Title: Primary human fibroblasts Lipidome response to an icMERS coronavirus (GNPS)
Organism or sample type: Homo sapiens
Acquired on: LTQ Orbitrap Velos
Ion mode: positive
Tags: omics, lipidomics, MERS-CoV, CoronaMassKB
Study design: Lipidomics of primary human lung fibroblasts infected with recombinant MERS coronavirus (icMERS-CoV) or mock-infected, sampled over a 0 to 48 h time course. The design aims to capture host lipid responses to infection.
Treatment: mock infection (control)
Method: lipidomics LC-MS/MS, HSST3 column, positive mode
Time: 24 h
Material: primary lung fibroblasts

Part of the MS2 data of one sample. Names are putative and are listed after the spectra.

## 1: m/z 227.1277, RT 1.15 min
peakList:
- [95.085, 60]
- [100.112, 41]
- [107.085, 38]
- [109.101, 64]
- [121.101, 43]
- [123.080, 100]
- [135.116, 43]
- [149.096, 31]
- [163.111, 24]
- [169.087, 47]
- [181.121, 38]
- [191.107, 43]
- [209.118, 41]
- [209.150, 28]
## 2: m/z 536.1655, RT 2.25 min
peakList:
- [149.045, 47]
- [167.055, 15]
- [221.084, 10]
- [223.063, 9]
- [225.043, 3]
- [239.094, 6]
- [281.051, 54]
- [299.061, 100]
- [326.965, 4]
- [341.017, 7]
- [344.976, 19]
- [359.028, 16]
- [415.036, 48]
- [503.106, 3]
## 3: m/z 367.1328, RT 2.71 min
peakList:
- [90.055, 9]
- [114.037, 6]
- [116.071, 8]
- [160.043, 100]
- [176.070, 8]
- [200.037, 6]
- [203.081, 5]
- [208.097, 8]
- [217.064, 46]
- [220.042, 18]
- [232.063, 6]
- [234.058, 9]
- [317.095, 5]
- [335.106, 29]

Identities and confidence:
1 (227.1277): Likely formula C12H18O4 ([M+H]+, ion C12H19O4+).
Peaks:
95.085: C7H11+
107.085: C8H11+
109.101: C8H13+
121.101: C9H13+
123.080: C8H11O+
135.116: C10H15+ loss of C2H4O4
149.096: C10H13O+ loss of C2H6O3
163.111: C11H15O+ loss of CH2O2 + H2O
169.087: C9H13O3+ loss of C3H6O
181.121: C11H17O2+ loss of CH2O2
191.107: C12H15O2+ loss of 2 H2O
209.118: C12H17O3+ loss of H2O
Chance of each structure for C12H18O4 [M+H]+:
bis(prop-2-enyl) hexanedioate, C=CCOC(=O)CCCCC(=O)OCC=C (0.15)
bis(prop-2-enyl) 2-propylpropanedioate, C=CCOC(=O)C(CCC)C(=O)OCC=C (0.04)
bis(prop-2-enyl) 2-methylpentanedioate, C=CCOC(=O)CCC(C)C(=O)OCC=C (0.03)
something else (0.78)
2 (536.1655): Not annotated.
3 (367.1328): Likely formula C17H22N2O5S ([M+H]+, ion C17H23N2O5S+). Likely class: Carboxylic acids and derivatives.
Peaks:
90.055: C3H8NO2+
114.037: C5H8NS+
116.071: C5H10NO2+
160.043: C6H10NO2S+
176.070: C10H10NO2+
200.037: C8H10NO3S+
203.081: C11H11N2O2+
208.097: C11H14NO3+
220.042: C11H10NO2S+
232.063: C9H14NO4S+
234.058: C12H12NO2S+
317.095: C16H17N2O3S+ loss of CH6O2
335.106: C16H19N2O4S+ loss of CH4O
Chance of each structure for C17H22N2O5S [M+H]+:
COC(=O)C(NC(=O)Cc1ccccc1)C1NC(C(=O)O)C(C)(C)S1 (0.62)
something else (0.38)
